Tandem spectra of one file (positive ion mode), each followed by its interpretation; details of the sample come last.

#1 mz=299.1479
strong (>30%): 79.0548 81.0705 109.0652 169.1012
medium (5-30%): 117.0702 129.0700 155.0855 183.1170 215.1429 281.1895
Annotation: Composition C15H23O6+; not identified further. Eluted at 152 s.
Fragment ions: 79.0548 = C6H7+ | 81.0705 = C6H9+ | 109.0652 = C7H9O+ (loss of C8H14O5) | 117.0702 = C9H9+ (loss of C6H14O6) | 129.0700 = C10H9+ (loss of C5H14O6) | 155.0855 = C12H11+ (loss of C3H12O6) | 169.1012 = C13H13+ (loss of C2H10O6) | 183.1170 = C14H15+ (loss of CH8O6)

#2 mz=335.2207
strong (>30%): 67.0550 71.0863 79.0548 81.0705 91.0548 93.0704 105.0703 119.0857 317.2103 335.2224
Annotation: Likely formula C20H30O4 ([M+H]+, ion C20H31O4+). Eluted at 156 s.
Fragment ions: 67.0550 = C5H7+ | 71.0863 = C5H11+ | 79.0548 = C6H7+ | 81.0705 = C6H9+ | 91.0548 = C7H7+ | 93.0704 = C7H9+ | 105.0703 = C8H9+ | 119.0857 = C9H11+ | 335.2224 = C20H31O4+ precursor

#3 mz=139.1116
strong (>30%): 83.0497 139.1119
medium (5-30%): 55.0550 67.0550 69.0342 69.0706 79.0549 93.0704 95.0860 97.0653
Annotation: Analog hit: Perillaldehyde | C=C(C)C1CC=C(C=O)CC1 | [M+H]+ | delta -12.0000 | -C. 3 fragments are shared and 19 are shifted. Ion C9H15O+, neutral C9H14O. The link is tentative. Eluted at 159 s.
Fragment ions: 55.0550 = C4H7+ (loss of C5H8O) | 67.0550 = C5H7+ (loss of C4H8O) | 69.0342 = C4H5O+ (loss of C5H10) | 69.0706 = C5H9+ (loss of C4H6O) | 79.0549 = C6H7+ (loss of C3H8O) | 83.0497 = C5H7O+ (loss of C4H8) | 93.0704 = C7H9+ (loss of C2H6O) | 95.0860 = C7H11+ (loss of C2H4O) | 97.0653 = C6H9O+ (loss of C3H6) | 139.1119 = C9H15O+ precursor

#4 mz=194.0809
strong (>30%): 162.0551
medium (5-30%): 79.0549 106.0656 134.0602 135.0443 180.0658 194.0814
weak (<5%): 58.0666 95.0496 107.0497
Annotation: Likely formula C10H11NO3 ([M+H]+, ion C10H12NO3+). Eluted at 160 s.
Fragment ions: 79.0549 = C6H7+ (loss of C4H5NO3) | 106.0656 = C7H8N+ (loss of C3H4O3) | 107.0497 = C7H7O+ (loss of C3H5NO2) | 134.0602 = C8H8NO+ (loss of C2H4O2) | 135.0443 = C8H7O2+ (loss of C2H5NO) | 162.0551 = C9H8NO2+ (loss of CH4O) | 180.0658 = C9H10NO3+ (loss of CH2) | 194.0814 = C10H12NO3+ precursor

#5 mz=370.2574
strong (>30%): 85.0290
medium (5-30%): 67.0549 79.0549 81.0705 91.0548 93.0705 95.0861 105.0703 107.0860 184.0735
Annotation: Lipid: CAR 13:2;O (C20H35NO5, [M+H]+). The places of the oxygens and of any double bond are not determined. Eluted at 169 s.
Fragment ions: 67.0549 = C5H7+ | 79.0549 = C6H7+ | 81.0705 = C6H9+ | 85.0290 = C4H5O2+ | 91.0548 = C7H7+ | 93.0705 = C7H9+ | 95.0861 = C7H11+ | 105.0703 = C8H9+ | 107.0860 = C8H11+ | 184.0735 = C9H12O4+•

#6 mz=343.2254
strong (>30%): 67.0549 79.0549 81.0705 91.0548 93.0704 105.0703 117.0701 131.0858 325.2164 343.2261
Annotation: Composition C22H31O3+; not identified further. Eluted at 175 s.
Fragment ions: 67.0549 = C5H7+ | 79.0549 = C6H7+ | 81.0705 = C6H9+ | 91.0548 = C7H7+ | 93.0704 = C7H9+ | 105.0703 = C8H9+ | 117.0701 = C9H9+ | 131.0858 = C10H11+ | 325.2164 = C22H29O2+ (loss of H2O) | 343.2261 = C22H31O3+ precursor

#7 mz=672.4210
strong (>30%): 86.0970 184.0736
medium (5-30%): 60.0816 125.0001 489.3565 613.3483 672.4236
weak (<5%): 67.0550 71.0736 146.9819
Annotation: Composition C33H64NNaO9P+; not identified further. Another ion of the same compound would help confirm this. Eluted at 186 s.
Fragment ions: 60.0816 = C3H10N+ | 86.0970 = C5H12N+ | 613.3483 = C30H55NaO9P+ (loss of C3H9N) | 672.4236 = C33H64NNaO9P+ precursor

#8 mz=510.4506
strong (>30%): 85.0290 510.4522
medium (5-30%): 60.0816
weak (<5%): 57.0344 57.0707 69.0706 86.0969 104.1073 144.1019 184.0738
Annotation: Composition C31H60NO4+; not identified further. Likely class: Fatty Acyls. Eluted at 204 s.
Fragment ions: 60.0816 = C3H10N+ | 85.0290 = C4H5O2+ | 510.4522 = C31H60NO4+ precursor

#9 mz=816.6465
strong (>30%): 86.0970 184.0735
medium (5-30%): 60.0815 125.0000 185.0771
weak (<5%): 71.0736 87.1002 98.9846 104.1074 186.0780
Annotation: Fragments are those of a phosphatidylcholine. Mass fits PC 38:1, C46H90NO8P, as [M+H]+. Eluted at 221 s.
Fragment ions: 60.0815 = C3H10N+ | 86.0970 = C5H12N+ | 125.0000 = C2H6O4P+ | 184.0735 = C5H15NO4P+

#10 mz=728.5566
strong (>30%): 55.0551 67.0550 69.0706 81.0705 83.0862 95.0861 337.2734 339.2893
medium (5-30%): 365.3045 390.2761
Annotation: Likely formula C41H78NO7P ([M+H]+, ion C41H79NO7P+). Likely class: Glycerophospholipids. Eluted at 280 s.
Fragment ions: 55.0551 = C4H7+ | 67.0550 = C5H7+ | 69.0706 = C5H9+ | 81.0705 = C6H9+ | 83.0862 = C6H11+ | 95.0861 = C7H11+ | 337.2734 = C21H37O3+ | 339.2893 = C21H39O3+ | 365.3045 = C23H41O3+ | 390.2761 = C20H41NO4P+

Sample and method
Organism or sample type: Mus musculus
Instrument: Q Exactive Plus
Method: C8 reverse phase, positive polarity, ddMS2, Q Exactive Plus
Treatment: influenza A virus infection
Material: lung tissue
Extract: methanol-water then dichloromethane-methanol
Health: influenza
Study: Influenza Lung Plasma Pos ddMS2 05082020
